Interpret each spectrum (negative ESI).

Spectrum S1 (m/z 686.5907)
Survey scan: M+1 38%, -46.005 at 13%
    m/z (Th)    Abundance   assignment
     640.585          100 C39H78NO5- (CH2O2 lost)
     372.310           41 C21H42NO4-
     508.324           36
     640.420           31
     400.341           26 C23H46NO4-
     506.318            9
     462.284            9
     507.318            7
     386.327            7 C22H44NO4-
      89.024            6    C3H5O3-
     640.363            5
     245.988            5
     156.131            5
     162.916            5
Result: The ion is C40H80NO7-. Estimated probability 0.96. Eluted at 517 s. Collision energy 35.

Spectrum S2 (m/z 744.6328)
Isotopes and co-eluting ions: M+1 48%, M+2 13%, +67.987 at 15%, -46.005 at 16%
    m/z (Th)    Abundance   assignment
     698.627          100 C42H84NO6- (CH2O2 lost)
     374.289           31 C20H40NO5-
     118.050            8   C4H8NO3-
     130.050            7   C5H8NO3-
     267.231            7  C17H31O2-
     255.231            3
Result: The ion is C43H86NO8-. Likely class: Sphingolipids. Estimated probability 0.99. Eluted at 563 s. Collision energy 35.

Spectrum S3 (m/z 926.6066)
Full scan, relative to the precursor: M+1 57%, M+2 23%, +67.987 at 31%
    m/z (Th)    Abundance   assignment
     112.985          100  C2H2NaO4-
     295.262           18
     354.002           16
     780.274           16
     622.076           13
     496.983           13
     684.362           13
     325.079           13
     519.251           12
     373.954           12
     217.135           12
     374.437           12
     211.782           12
     101.051            8
Result: The ion is C48H90NNaO12P-. Another ion of the same compound would help confirm this. Estimated probability 0.98. Eluted at 514 s. Collision energy 35.

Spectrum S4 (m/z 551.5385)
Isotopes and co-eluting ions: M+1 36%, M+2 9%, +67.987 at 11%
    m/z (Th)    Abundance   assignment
     551.538          100 C36H71O3- precursor
     283.263           59  C18H35O2-
     255.232           31  C16H31O2-
     227.201            5  C14H27O2-
     269.247            4  C17H33O2-
     199.170            4  C12H23O2-
     265.252            3   C18H33O-
     265.267            2
     449.415            2
     233.259            2
     449.999            2
     123.960            2
     130.120            2
     232.238            2
     202.784            2
     299.817            2
     510.190            2
     427.401            2
Result: C36H71O3-; most likely C36H72O3 as [M-H]-. No structure assigned. Estimated probability 0.93. Eluted at 544 s. Collision energy 35.

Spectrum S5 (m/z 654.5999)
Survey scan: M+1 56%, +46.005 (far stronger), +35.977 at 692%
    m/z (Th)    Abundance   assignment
     654.602          100 C40H80NO5- precursor
     355.321           21  C22H43O3-
     309.315           19   C21H41O-
     267.232            9  C17H31O2-
     564.512            8
     398.362            7 C24H48NO3-
     410.362            7 C25H48NO3-
     255.232            7  C16H31O2-
     227.964            6
     337.307            5  C22H41O2-
     390.950            5
     251.766            5
     479.809            5
     188.968            5
     552.666            5
     120.959            5
     196.993            5
     294.003            5
     270.700            4
      88.001            4
     405.206            4
     139.966            4
     178.924            4
     105.974            4
Result: [M-H]- of Cer 40:0;O4, C40H81NO5. Another ion of the same compound would help confirm this. Estimated probability 0.92. Eluted at 559 s. Collision energy 35.

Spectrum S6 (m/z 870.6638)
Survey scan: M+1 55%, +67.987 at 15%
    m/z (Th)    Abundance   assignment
     824.658          100 C48H90NO9- (CH2O2 lost)
     644.595           10 C42H78NO3-
     662.606            6 C42H80NO4-
     547.414            5
     335.330            4   C23H43O-
     473.943            4
     280.262            4  C18H34NO-
     324.065            4
     489.898            4
     824.593            4
     267.798            4
     199.130            4
     202.191            3
     101.024            3
     150.811            3
     139.089            3
Result: The ion is C49H92NO11-. Likely class: Sphingolipids. Estimated probability 0.99. Eluted at 540 s. Collision energy 35.

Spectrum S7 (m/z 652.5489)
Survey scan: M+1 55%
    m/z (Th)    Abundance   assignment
     606.544          100 C38H72NO4- (CH2O2 lost)
     576.533           20 C37H70NO3- (C2H4O3 lost)
     309.315           18   C21H41O-
     354.337            6 C22H44NO2-
     233.190            5   C16H25O-
     380.353            4 C24H46NO2-
     362.864            3
     238.216            3
     395.010            3
Result: The ion is C39H74NO6-. Estimated probability 1.00. Eluted at 519 s. Collision energy 35.

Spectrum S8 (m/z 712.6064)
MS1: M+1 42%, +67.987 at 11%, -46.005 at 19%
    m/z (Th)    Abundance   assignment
     666.607          100 C41H80NO5- (CH2O2 lost)
     323.333           13   C22H43O-
     369.338           11  C23H45O3-
     412.380            6 C25H50NO3-
     424.381            5 C26H50NO3-
Result: The ion is C42H82NO7-. Likely class: Sphingolipids. Estimated probability 1.00. Eluted at 558 s. Collision energy 35.

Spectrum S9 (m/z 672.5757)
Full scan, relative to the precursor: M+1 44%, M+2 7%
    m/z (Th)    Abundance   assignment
     626.571          100 C38H76NO5- (CH2O2 lost)
     281.283           10   C19H37O-
     327.287            7  C20H39O3-
     370.330            6 C22H44NO3-
     255.231            4  C16H31O2-
     192.227            3
     610.510            3
      98.058            3
     173.207            3
     189.998            3
Result: The ion is C39H78NO7-. Estimated probability 1.00. Eluted at 516 s. Collision energy 35.

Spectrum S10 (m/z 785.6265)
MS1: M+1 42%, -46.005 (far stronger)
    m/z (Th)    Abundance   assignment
     739.622          100 C48H83O5- (CH2O2 lost)
     667.601           13  C45H79O3-
     401.304            4  C26H41O3-
     721.610            4 C48H81O4- (CH2O2 + H2O lost)
     342.177            3
Result: The ion is C49H85O7-. Estimated probability 0.99. Eluted at 507 s. Collision energy 35.

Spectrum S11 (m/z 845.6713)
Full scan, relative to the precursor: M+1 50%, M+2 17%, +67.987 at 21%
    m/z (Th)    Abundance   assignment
     785.650          100 C45H90N2O6P- (C2H4O2 lost)
     168.042           12 C4H11NO4P-
Result: Lipid: SM 41:1;O2 (C46H93N2O6P, [M+HCOO]-). Eluted at 563 s. Collision energy 35.

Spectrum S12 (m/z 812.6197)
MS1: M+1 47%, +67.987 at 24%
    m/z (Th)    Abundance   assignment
     112.985          100  C2H2NaO4-
     699.631           38
     659.429            6
     698.628            5 C42H84NO6-
     723.166            4
     542.235            4
     177.894            4
     549.582            4
     230.227            4
     113.988            4
     238.125            3
     190.049            3
     157.871            3
Result: The ion is C44H87NNaO10-. Another ion of the same compound would help confirm this. Estimated probability 0.93. Eluted at 564 s. Collision energy 35.

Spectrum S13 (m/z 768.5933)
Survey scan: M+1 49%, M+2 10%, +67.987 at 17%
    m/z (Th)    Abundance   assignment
     112.985          100  C2H2NaO4-
     705.497           26
     693.400            8
     254.287            8
     655.604            8
     286.941            8
     437.690            7
     159.147            7
     175.207            7
     461.769            6
     122.909            6
     151.970            5
     111.873            5
     103.048            4
      87.921            3
Result: The ion is C42H83NNaO9-. Another ion of the same compound would help confirm this. Estimated probability 0.94. Eluted at 557 s. Collision energy 35.

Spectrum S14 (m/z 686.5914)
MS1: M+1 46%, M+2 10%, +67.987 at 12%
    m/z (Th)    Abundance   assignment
     640.585          100 C39H78NO5- (CH2O2 lost)
     508.323           22
     640.419           20
     295.299           11   C20H39O-
     341.303           10  C21H41O3-
     462.284            7
     506.323            6
     507.315            5
     396.346            5 C24H46NO3-
      84.983            4
     245.865            4
     254.169            3
     544.191            3
     280.940            3
Result: The ion is C40H80NO7-. Estimated probability 0.99. Eluted at 538 s. Collision energy 35.

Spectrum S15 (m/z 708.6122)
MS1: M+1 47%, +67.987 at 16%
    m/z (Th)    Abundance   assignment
     662.607          100 C42H80NO4- (CH2O2 lost)
     335.331            8   C23H43O-
     363.325            6  C24H43O2-
     614.586            6 C41H76NO2- (C2H6O4 lost)
     112.985            5
     406.368            5 C26H48NO2-
     381.336            4
Result: The ion is C43H82NO6-. Likely class: Sphingolipids. Estimated probability 0.99. Eluted at 573 s. Collision energy 35.

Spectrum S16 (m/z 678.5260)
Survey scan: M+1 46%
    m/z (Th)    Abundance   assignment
     112.985          100  C2H2NaO4-
     110.975            8
     584.724            7
     266.192            6   C19H24N-
     157.830            5
     558.660            5
     202.091            5
Result: The ion is C38H73NNaO7-. Another ion of the same compound would help confirm this. Estimated probability 0.98. Eluted at 514 s. Collision energy 35.

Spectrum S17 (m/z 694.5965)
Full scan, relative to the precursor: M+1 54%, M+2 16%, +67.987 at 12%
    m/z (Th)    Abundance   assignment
     648.590          100 C41H78NO4- (CH2O2 lost)
     618.579           16 C40H76NO3- (C2H4O3 lost)
     390.371           15  C26H48NO-
     364.356            8  C24H46NO-
     648.530            8
     630.518            6
     406.366            5 C26H48NO2-
     376.356            4  C25H46NO-
     265.215            4
     104.884            3
     600.570            3
Result: The ion is C42H80NO6-. Estimated probability 1.00. Eluted at 507 s. Collision energy 35.

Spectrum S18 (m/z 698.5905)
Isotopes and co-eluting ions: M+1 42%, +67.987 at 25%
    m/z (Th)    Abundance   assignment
     652.591          100 C40H78NO5- (CH2O2 lost)
     309.317           15   C21H41O-
     355.322           14  C22H43O3-
     398.364            9 C24H48NO3-
     410.365            6 C25H48NO3-
     337.312            3
Result: C41H80NO7-; most likely C40H79NO5 as [M+HCOO]-. No structure assigned. Likely class: Sphingolipids. Estimated probability 0.99. Eluted at 537 s. Collision energy 35.

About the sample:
Sample origin: Homo sapiens
MS platform: Obitrap ID-X Tribrid
Clinical group: deceased body donor
Material: tibial bone
Decomposition stage: Skeletonised
Method: HILIC, negative ESI, metabolomics
Time: 219 days post-mortem
Data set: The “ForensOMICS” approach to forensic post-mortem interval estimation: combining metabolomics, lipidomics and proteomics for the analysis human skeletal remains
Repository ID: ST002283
